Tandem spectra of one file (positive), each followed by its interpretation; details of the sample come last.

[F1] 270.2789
#1 53.893|5
#2 57.071|30 = C4H9+
#3 61.908|5
#4 69.070|6 = C5H9+
#5 71.086|34 = C5H11+
#6 158.154|31 = C9H20NO+
#7 203.193|6
#8 270.279|100 = precursor
Assignment: C17H36NO+; most likely C17H35NO as [M+H]+. No structure assigned. Confidence 0.96. It comes off at 352 s.
Structure candidates for C17H35NO [M+H]+, most likely first: 0.28 N,N-bis(2-ethylhexyl)formamide, CCCCC(CC)CN(C=O)CC(CC)CCCC; 0.06 N,N-dioctylformamide, CCCCCCCCN(C=O)CCCCCCCC; 0.04 N-octylnonanamide, CCCCCCCCNC(=O)CCCCCCCC; 0.62 something else

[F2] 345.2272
#1 50.942|9
#2 55.055|17 = C4H7+
#3 63.940|12
#4 66.929|10
#5 69.070|15 = C5H9+
#6 83.049|27 = C5H7O+
#7 83.086|21 = C6H11+
#8 95.958|12
#9 101.060|88 = C5H9O2+
#10 111.044|100 = C6H7O2+
#11 121.101|13 = C9H13+
#12 129.055|61 = C6H9O3+
#13 147.065|22 = C6H11O4+
#14 163.148|32 = C12H19+
#15 166.975|12
#16 181.158|27 = C12H21O+
#17 199.169|50 = C12H23O2+
#18 224.049|13
#19 309.207|18 = C18H29O4+
#20 327.216|27 = C18H31O5+
Assignment: C18H33O6+; most likely C18H32O6 as [M+H]+. No structure assigned. Confidence 0.95. It comes off at 227 s.
Structure candidates for C18H32O6 [M+H]+, most likely first: 0.12 O=C(O)CCCCCCCCCCCOC(=O)CCCCC(=O)O (in silico); 0.88 something else

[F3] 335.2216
#1 71.050|14 = C4H7O+
#2 81.070|6 = C6H9+
#3 89.060|53
#4 91.054|4 = C7H7+
#5 93.070|13 = C7H9+
#6 95.086|10 = C7H11+
#7 105.070|5 = C8H9+
#8 109.101|25 = C8H13+
#9 119.086|16 = C9H11+
#10 121.101|12 = C9H13+
#11 131.086|6 = C10H11+
#12 145.101|18 = C11H13+
#13 159.117|6 = C12H15+
#14 167.106|4 = C10H15O2+
#15 173.132|5 = C13H17+
#16 199.148|8 = C15H19+
#17 201.163|100 = C15H21+
#18 247.170|18 = C16H23O2+
#19 253.196|4
#20 271.205|23 = C19H27O+
#21 317.210|6 = C20H29O3+
#22 335.222|18 = precursor
Assignment: C20H31O4+; most likely C20H30O4 as [M+H]+. No structure assigned. Confidence 0.96. It comes off at 218 s.
Structure candidates for C20H30O4 [M+H]+, most likely first: 0.08 CC(C)C1(O)C=C2C(=O)CC3C(C)(C(=O)O)CCCC3(C)C2CC1; 0.04 CC1(C(=O)O)CCCC2(C)C3CC4OC(C)(C)C4(O)C=C3CCC12; 0.88 something else

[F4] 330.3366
#1 57.888|2
#2 66.095|2
#3 70.066|4
#4 71.086|3 = C5H11+
#5 81.885|3
#6 88.076|15
#7 98.984|7
#8 102.091|4
#9 106.086|6
#10 158.162|3
#11 238.247|3
#12 246.969|3
#13 284.823|3
#14 312.326|7 = C20H42NO+
#15 330.336|100 = precursor
Assignment: Composition C20H44NO2+; not identified further. Confidence 1.00. It comes off at 270 s.

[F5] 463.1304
#1 73.047|7
#2 91.058|26 = C4H11S+
#3 151.951|6
#4 167.056|30
#5 204.892|8
#6 223.064|57
#7 225.043|82
#8 281.052|9
#9 283.030|18
#10 285.010|15
#11 297.082|21
#12 299.062|100 = C16H9F2N2O2+
#13 355.069|14
#14 371.102|9
#15 392.226|7
#16 394.730|7
Assignment: Composition C23H22F3N2O3S+; not identified further. Confidence 0.92. It comes off at 335 s.

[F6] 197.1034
#1 59.061|7 = C2H7N2+
#2 68.050|7 = C4H6N+
#3 69.045|10 = C3H5N2+
#4 70.066|6 = C4H8N+
#5 85.077|11 = C4H9N2+
#6 98.072|7 = C4H8N3+
#7 110.071|77 = C5H8N3+
#8 111.092|15 = C6H11N2+
#9 112.087|16 = C5H10N3+
#10 113.082|11 = C4H9N4+
#11 123.079|14 = C6H9N3+•
#12 124.087|7 = C6H10N3+
#13 126.066|18 = C5H8N3O+
#14 137.082|21 = C6H9N4+
#15 138.103|8 = C7H12N3+
#16 150.103|10
#17 151.098|100 = C7H11N4+
#18 155.093|10 = C6H11N4O+
#19 165.045|7
#20 167.882|7
#21 179.093|13 = C8H11N4O+
#22 180.149|8
Assignment: Composition C8H13N4O2+; not identified further. Confidence 0.99. It comes off at 488 s.

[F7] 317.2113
#1 50.941|4
#2 65.074|4
#3 92.010|7
#4 103.910|6
#5 107.086|6 = C8H11+
#6 109.101|38 = C8H13+
#7 139.112|6 = C9H15O+
#8 147.080|8 = C10H11O+
#9 149.096|32 = C10H13O+
#10 189.127|6 = C13H17O+
#11 271.205|62 = C19H27O+
#12 299.200|23 = C20H27O2+
#13 317.211|100 = precursor
Assignment: Composition C20H29O3+; not identified further. Confidence 1.00. It comes off at 266 s.

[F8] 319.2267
#1 69.070|5 = C5H9+
#2 81.070|4 = C6H9+
#3 84.960|3
#4 93.070|3 = C7H9+
#5 95.086|4 = C7H11+
#6 107.085|4 = C8H11+
#7 109.101|8 = C8H13+
#8 133.101|2 = C10H13+
#9 147.116|6 = C11H15+
#10 149.096|7 = C10H13O+
#11 162.973|4
#12 165.127|13 = C11H17O+
#13 180.984|4
#14 191.143|9 = C13H19O+
#15 199.147|3 = C15H19+
#16 217.159|7 = C15H21O+
#17 240.987|3
#18 245.228|2 = C18H29+
#19 255.210|20 = C19H27+
#20 273.221|11 = C19H29O+
#21 301.215|3 = C20H29O2+
#22 319.226|100 = precursor
Assignment: C20H31O3+; most likely C20H30O3 as [M+H]+. No structure assigned. Class: Prenol lipids. Confidence 0.91. It comes off at 276 s.

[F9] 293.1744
#1 83.013|100 = C4H3O2+
#2 85.029|5 = C4H5O2+
#3 95.049|3
#4 95.086|14 = C7H11+
#5 107.085|4 = C8H11+
#6 111.080|4
#7 113.060|6 = C6H9O2+
#8 123.080|24 = C8H11O+
#9 125.096|28 = C8H13O+
#10 135.117|11 = C10H15+
#11 141.054|56 = C7H9O3+
#12 151.075|4 = C9H11O2+
#13 151.112|6 = C10H15O+
#14 153.091|13 = C9H13O2+
#15 153.127|58 = C10H17O+
#16 169.086|6 = C9H13O3+
#17 275.163|8 = C17H23O3+
#18 293.174|13 = precursor
Assignment: C17H25O4+; most likely C17H24O4 as [M+H]+. No structure assigned. Confidence 0.83. It comes off at 214 s.
Structure candidates for C17H24O4 [M+H]+, most likely first: 0.40 CC1=CC(C)C(C)OC12C(C)C1OC(=O)C2(C)C(=O)C1C; 0.60 something else

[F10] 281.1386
#1 57.034|10 = C3H5O+
#2 61.029|8 = C2H5O2+
#3 69.034|44 = C4H5O+
#4 81.034|4
#5 83.050|10 = C5H7O+
#6 85.029|13 = C4H5O2+
#7 91.040|9 = C3H7O3+
#8 92.004|6
#9 99.044|4 = C5H7O2+
#10 107.086|62 = C8H11+
#11 111.044|10 = C6H7O2+
#12 119.086|8 = C9H11+
#13 129.055|9 = C6H9O3+
#14 135.081|100 = C9H11O+
#15 147.065|10 = C6H11O4+
#16 281.138|4 = precursor
Assignment: Composition C15H21O5+; not identified further. Confidence 1.00. It comes off at 228 s.
Structure candidates for C15H22O6 [M+H-H2O]+, most likely first: 0.27 Cc1ccc(C2OC(CO)C(O)C(C(O)CO)O2)cc1C; 0.09 Cc1ccc(C2OCC(O)C(C(O)C(O)CO)O2)cc1C; 0.07 Cc1ccc(C2OCC(O)C(C(O)C(O)CO)O2)c(C)c1; 0.57 something else

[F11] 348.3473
#1 55.055|11 = C4H7+
#2 57.071|65 = C4H9+
#3 61.939|5
#4 71.086|46 = C5H11+
#5 83.086|10 = C6H11+
#6 85.101|29 = C6H13+
#7 89.060|100
#8 101.096|26 = C6H13O+
#9 107.070|50 = C4H11O3+
#10 145.122|8 = C8H17O2+
#11 163.132|27 = C8H19O3+
#12 275.258|7 = C16H35O3+
#13 326.372|7
#14 331.320|100 = C20H43O3+
Assignment: C20H46NO3+; most likely C20H42O3 as [M+NH4]+. No structure assigned. Class: Organooxygen compounds. Confidence 0.98. It comes off at 412 s.
Structure candidates for C20H42O3 [M+NH4]+, most likely first: 0.44 1-[2-(2-butoxyethoxy)ethoxy]dodecane, CCCCCCCCCCCCOCCOCCOCCCC; 0.56 something else

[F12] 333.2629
#1 57.070|31 = C4H9+
#2 67.055|41 = C5H7+
#3 69.070|19 = C5H9+
#4 81.070|66 = C6H9+
#5 83.086|11 = C6H11+
#6 85.065|12 = C5H9O+
#7 85.101|17 = C6H13+
#8 93.070|21 = C7H9+
#9 95.086|46 = C7H11+
#10 107.086|13 = C8H11+
#11 109.101|18 = C8H13+
#12 113.096|17 = C7H13O+
#13 121.101|25 = C9H13+
#14 123.116|15 = C9H15+
#15 127.112|15 = C8H15O+
#16 133.101|13 = C10H13+
#17 135.117|13 = C10H15+
#18 147.117|15 = C11H15+
#19 232.928|11
#20 261.220|13 = C18H29O+
#21 279.232|100 = C18H31O2+
#22 297.242|18 = C18H33O3+
Assignment: C18H37O5+; most likely C18H36O5 as [M+H]+. No structure assigned. Class: Fatty Acyls. Confidence 0.96. It comes off at 203 s.
Structure candidates for C18H36O5 [M+H]+, most likely first: 0.05 CCCCCC(O)C(O)CC(O)CCCCCCCCC(=O)O (in silico); 0.04 9,10,13-trihydroxystearic acid, CCCCCC(O)CCC(O)C(O)CCCCCCCC(=O)O; 0.03 9,12,13-trihydroxyoctadecanoic acid, CCCCCC(O)C(O)CCC(O)CCCCCCCC(=O)O (in silico); 0.88 something else

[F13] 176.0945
#1 66.034|6 = C4H4N+
#2 68.050|7 = C4H6N+
#3 82.053|36
#4 93.045|9 = C5H5N2+
#5 94.040|5 = C4H4N3+
#6 94.053|27 = C5H6N2+•
#7 95.061|17 = C5H7N2+
#8 97.076|3
#9 108.068|8
#10 109.040|3
#11 120.056|6 = C6H6N3+
#12 134.071|49 = C7H8N3+
#13 135.079|100 = C7H9N3+•
#14 136.074|5
#15 161.082|7
Assignment: Composition C8H10N5+; not identified further. Confidence 0.99. It comes off at 497 s.

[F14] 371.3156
#1 55.055|8 = C4H7+
#2 57.071|14 = C4H9+ from *CCCC
#3 71.086|23 = C5H11+
#4 71.995|4
#5 83.005|3
#6 83.049|9 = C5H7O+
#7 90.977|4
#8 101.060|66 = C5H9O2+
#9 111.044|66 = C6H7O2+
#10 129.054|100 = C6H9O3+
#11 147.065|69 = C6H11O4+
#12 241.180|7 = C14H25O3+ from *C(=O)CCCCC(=O)OCC(CC)CCCC
#13 247.222|5
#14 259.192|8
#15 325.128|5
Assignment: Level 2: Di(2-ethylhexyl) adipate | C22H42O4 | [M+H]+ | CCCCC(CC)COC(=O)CCCCC(=O)OCC(CC)CCCC. Class: Lipids and lipid-like molecules / Fatty Acyls. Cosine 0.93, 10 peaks. It comes off at 411 s.

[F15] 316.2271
#1 95.086|3
#2 133.101|6 = C10H13+
#3 155.085|17 = C12H11+
#4 159.117|16 = C12H15+
#5 169.102|4
#6 173.132|5 = C13H17+
#7 183.116|3
#8 197.132|8 = C15H17+
#9 211.148|32 = C16H19+
#10 221.131|4 = C17H17+
#11 253.194|95 = C19H25+
#12 253.220|5
#13 281.188|5 = C20H25O+
#14 299.200|100 = C20H27O2+
#15 316.227|7 = precursor
Assignment: Composition C20H30NO2+; not identified further. Confidence 1.00. It comes off at 252 s.

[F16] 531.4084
#1 52.922|3
#2 57.071|26
#3 67.054|3
#4 71.086|25 = C5H11+
#5 73.029|26 = C3H5O2+
#6 85.102|16 = C6H13+
#7 92.005|5
#8 97.101|4 = C7H13+
#9 105.001|100 = C3H5O2S+
#10 111.117|6 = C8H15+
#11 122.909|4
#12 123.011|8 = C3H7O3S+
#13 273.188|6 = C15H29O2S+
#14 291.200|7 = C15H31O3S+
#15 345.210|11 = C18H33O4S+
#16 489.808|5
#17 531.407|22 = precursor
Assignment: Level 3: C30H58O5S | [M+H]+ | CCCCCCCCCCCCOC(=O)CCSCCC(=O)OCCCCCCC(O)CCCCC or isomer Branching and double-bond position are not determined by this spectrum. Belongs to Organic acids and derivatives > Carboxylic acids and derivatives. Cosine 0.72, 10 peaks. It comes off at 450 s.

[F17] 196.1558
#1 70.066|49 = C4H8N+
#2 72.081|15 = C4H10N+
#3 85.077|38 = C4H9N2+
#4 87.092|15 = C4H11N2+
#5 88.087|13 = C3H10N3+
#6 97.076|16 = C5H9N2+
#7 100.076|40
#8 110.071|22 = C5H8N3+
#9 111.092|37 = C6H11N2+
#10 112.087|100 = C5H10N3+
#11 113.082|14 = C4H9N4+
#12 113.107|30 = C6H13N2+
#13 114.092|22
#14 114.102|60 = C5H12N3+
#15 119.881|13
#16 137.082|14 = C6H9N4+
#17 138.103|86 = C7H12N3+
#18 153.114|35 = C7H13N4+
#19 155.130|45 = C7H15N4+
#20 164.042|53
#21 179.129|60 = C9H15N4+
#22 196.156|63 = precursor
Assignment: Composition C9H18N5+; not identified further. Confidence 0.99. It comes off at 428 s.

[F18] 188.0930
#1 65.027|8
#2 79.029|9 = C4H3N2+
#3 81.045|10 = C4H5N2+
#4 82.053|9
#5 106.040|24 = C5H4N3+
#6 106.052|39 = C6H6N2+•
#7 107.061|13 = C6H7N2+
#8 120.056|30 = C6H6N3+
#9 121.966|9
#10 122.071|12 = C6H8N3+
#11 123.078|7
#12 123.982|16
#13 146.071|13 = C8H8N3+
#14 146.997|13
#15 147.066|100 = C7H7N4+
#16 147.079|31 = C8H9N3+•
#17 148.074|22 = C7H8N4+•
#18 159.067|8 = C8H7N4+
#19 161.082|32 = C8H9N4+
#20 165.008|64
#21 165.077|21
#22 188.093|99 = precursor
Assignment: Composition C9H10N5+; not identified further. Confidence 0.98. It comes off at 461 s.

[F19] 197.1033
#1 69.045|18 = C3H5N2+
#2 70.066|15 = C4H8N+
#3 83.061|17 = C4H7N2+
#4 87.056|10 = C3H7N2O+
#5 97.076|11 = C5H9N2+
#6 110.071|100 = C5H8N3+
#7 111.092|31 = C6H11N2+
#8 112.087|23 = C5H10N3+
#9 113.082|16 = C4H9N4+
#10 124.087|13 = C6H10N3+
#11 126.066|22 = C5H8N3O+
#12 134.072|13 = C7H8N3+
#13 137.082|24 = C6H9N4+
#14 138.103|18 = C7H12N3+
#15 139.123|17
#16 150.103|12
#17 151.098|99 = C7H11N4+
#18 155.092|11 = C6H11N4O+
#19 165.043|12
#20 179.092|19 = C8H11N4O+
#21 180.149|11
#22 197.104|10 = precursor
Assignment: Composition C8H13N4O2+; not identified further. Confidence 0.96. It comes off at 461 s.

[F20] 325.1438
#1 91.055|25 = C7H7+
#2 117.070|20 = C9H9+
#3 119.086|15 = C9H11+
#4 129.070|100 = C10H9+
#5 145.065|11 = C10H9O+
#6 155.086|31 = C12H11+
#7 189.054|7 = C11H9O3+
#8 207.117|100 = C16H15+
#9 219.116|8 = C17H15+
#10 229.085|31 = C14H13O3+
#11 248.735|7
#12 261.128|16 = C19H17O+
#13 279.876|6
#14 281.093|7
#15 289.122|39 = C20H17O2+
#16 307.135|14
Assignment: Tentative composition C20H21O4+. Confidence 0.85. It comes off at 207 s.

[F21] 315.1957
#1 131.085|4 = C10H11+
#2 145.065|5 = C10H9O+
#3 147.080|5 = C10H11O+
#4 157.065|3
#5 171.080|6 = C12H11O+
#6 187.111|100 = C13H15O+
#7 199.111|11 = C14H15O+
#8 209.131|3 = C16H17+
#9 213.127|8 = C15H17O+
#10 227.143|7 = C16H19O+
#11 269.190|6 = C19H25O+
#12 315.195|63 = precursor
Assignment: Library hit: 1,4a-dimethyl-9-oxo-7-propan-2-yl-3,4,10,10a-tetrahydro-2H-phenanthrene-1-carboxylic acid; C20H26O3; [M+H]+; CC(C)c1ccc2c(c1)C(=O)CC1C(C)(C(=O)O)CCCC21C. Compound class: Lipids and lipid-like molecules > Prenol lipids. It comes off at 258 s.

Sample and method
Acquired on: LTQ Orbitrap
Preparation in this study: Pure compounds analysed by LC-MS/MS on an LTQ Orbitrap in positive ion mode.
Sample metadata: run type: standard; material: pure plant-isolated natural compound; method: LTQ Orbitrap, positive mode
Project: MSMS-Chooser-[PF078-Stds-01]
Repository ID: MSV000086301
